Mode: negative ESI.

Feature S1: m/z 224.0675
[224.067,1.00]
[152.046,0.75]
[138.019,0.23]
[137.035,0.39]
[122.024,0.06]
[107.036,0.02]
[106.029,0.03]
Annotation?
The ion is C9H10N3O4-. Likely class: Benzene and substituted derivatives. (p = 1.00). It comes off at 5.5 min.
Fragment ions: 224.067: C9H10N3O4- (precursor) | 152.046: C6H6N3O2- loss of C3H4O2 | 138.019: C6H4NO3- loss of C3H6N2O | 122.024: C6H4NO2- loss of C3H6N2O2

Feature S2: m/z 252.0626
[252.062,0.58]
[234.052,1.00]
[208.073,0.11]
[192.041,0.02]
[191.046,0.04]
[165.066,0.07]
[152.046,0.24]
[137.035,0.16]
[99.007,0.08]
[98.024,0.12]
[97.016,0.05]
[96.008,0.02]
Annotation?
The ion is C10H10N3O5-. Likely class: Benzene and substituted derivatives. (p = 0.99). It comes off at 5.6 min.
Fragment ions: 252.062: C10H10N3O5- (precursor) | 234.052: C10H8N3O4- loss of H2O | 208.073: C9H10N3O3- loss of CO2 | 191.046: C9H7N2O3- loss of CH3NO2 | 165.066: C8H9N2O2- loss of C2HNO3 | 152.046: C6H6N3O2- loss of C4H4O3 | 98.024: C4H4NO2- loss of C6H6N2O3

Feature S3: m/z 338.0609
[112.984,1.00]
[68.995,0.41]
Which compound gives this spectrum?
The ion is C11H11F3N3O6-. Likely class: Benzene and substituted derivatives. This ion alone may not settle the call. (p = 0.92). It comes off at 5.5 min.
Fragment ions: 112.984: C2F3O2- | 68.995: CF3-

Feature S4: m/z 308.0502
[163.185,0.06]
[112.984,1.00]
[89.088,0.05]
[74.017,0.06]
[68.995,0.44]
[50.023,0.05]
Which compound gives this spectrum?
Ion C10H9F3N3O5-, likely [M+CF3COO]- of C8H9N3O3; structure open. This ion alone may not settle the call. (p = 0.93). It comes off at 5.7 min.
Fragment ions: 112.984: C2F3O2- loss of C8H9N3O3 | 68.995: CF3-

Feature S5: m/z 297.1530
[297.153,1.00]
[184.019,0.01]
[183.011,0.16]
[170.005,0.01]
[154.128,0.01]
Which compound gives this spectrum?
Ion C16H25O3S-, likely [M-H]- of C16H26O3S; structure open. Likely class: Benzene and substituted derivatives. (p = 1.00). It comes off at 10.0 min.
Fragment ions: 297.153: C16H25O3S- (precursor) | 183.011: C8H7O3S- loss of C8H18
Possible structures for C16H26O3S [M-H]- (probability): 4-decan-3-ylbenzenesulfonic acid, CCCCCCCC(CC)c1ccc(S(=O)(=O)O)cc1 (0.19) | 4-decan-2-ylbenzenesulfonic acid, CCCCCCCCC(C)c1ccc(S(=O)(=O)O)cc1 (0.07) | 4-decylbenzenesulfonic acid, CCCCCCCCCCc1ccc(S(=O)(=O)O)cc1 (0.05) | 4-decan-5-ylbenzenesulfonic acid, CCCCCC(CCCC)c1ccc(S(=O)(=O)O)cc1 (0.04) | C10-LAS, CCCCCCC(CCC)c1ccc(S(=O)(=O)O)cc1 (0.04) | other (0.61)

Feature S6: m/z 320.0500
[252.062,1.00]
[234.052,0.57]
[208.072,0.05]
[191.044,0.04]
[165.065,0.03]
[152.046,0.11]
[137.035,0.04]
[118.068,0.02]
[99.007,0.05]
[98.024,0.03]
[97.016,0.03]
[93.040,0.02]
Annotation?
Ion C11H11N3NaO7-, likely [M-H+HCOONa]- of C10H11N3O5; structure open. Likely class: Benzene and substituted derivatives. This ion alone may not settle the call. (p = 0.91). It comes off at 5.6 min.
Fragment ions: 252.062: C10H10N3O5- loss of CHNaO2 | 234.052: C10H8N3O4- loss of CH3NaO3 | 208.072: C9H10N3O3- loss of C2HNaO4 | 152.046: C6H6N3O2- loss of C5H5NaO5

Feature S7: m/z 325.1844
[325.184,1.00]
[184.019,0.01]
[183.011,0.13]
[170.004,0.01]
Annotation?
Ion C18H29O3S-, likely [M-H]- of C18H30O3S; structure open. Likely class: Benzene and substituted derivatives. (p = 0.99). It comes off at 10.9 min.
Fragment ions: 325.184: C18H29O3S- (precursor) | 183.011: C8H7O3S- loss of C10H22
Possible structures for C18H30O3S [M-H]- (probability): 4-dodecan-6-ylbenzenesulfonic acid, CCCCCCC(CCCCC)c1ccc(S(=O)(=O)O)cc1 (0.24) | 4-dodecan-3-ylbenzenesulfonic acid, CCCCCCCCCC(CC)c1ccc(S(=O)(=O)O)cc1 (0.13) | 4-dodecan-5-ylbenzenesulfonic acid, CCCCCCCC(CCCC)c1ccc(S(=O)(=O)O)cc1 (0.11) | Dodecylbenzenesulfonic acid, CCCCCCCCCCCCc1ccc(S(=O)(=O)O)cc1 (0.05) | 4-dodecan-4-ylbenzenesulfonic acid, CCCCCCCCC(CCC)c1ccc(S(=O)(=O)O)cc1 (0.04) | other (0.43)

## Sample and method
Organism: Homo sapiens
MS platform: Thermo Q Exactive HF hybrid Orbitrap
Sample metadata: material: stool; method: reversed phase C18, negative mode, targeted PRM, derivatized SCFA; clinical group: no peanut allergy; time: infancy; treatment: control_infant; chromatography: Reversed phase; Acquity BEH C18 (150 x 2mm, 1.7um)
Data set: Stool short chain fatty acid (SCFA) levels in peanut allergy
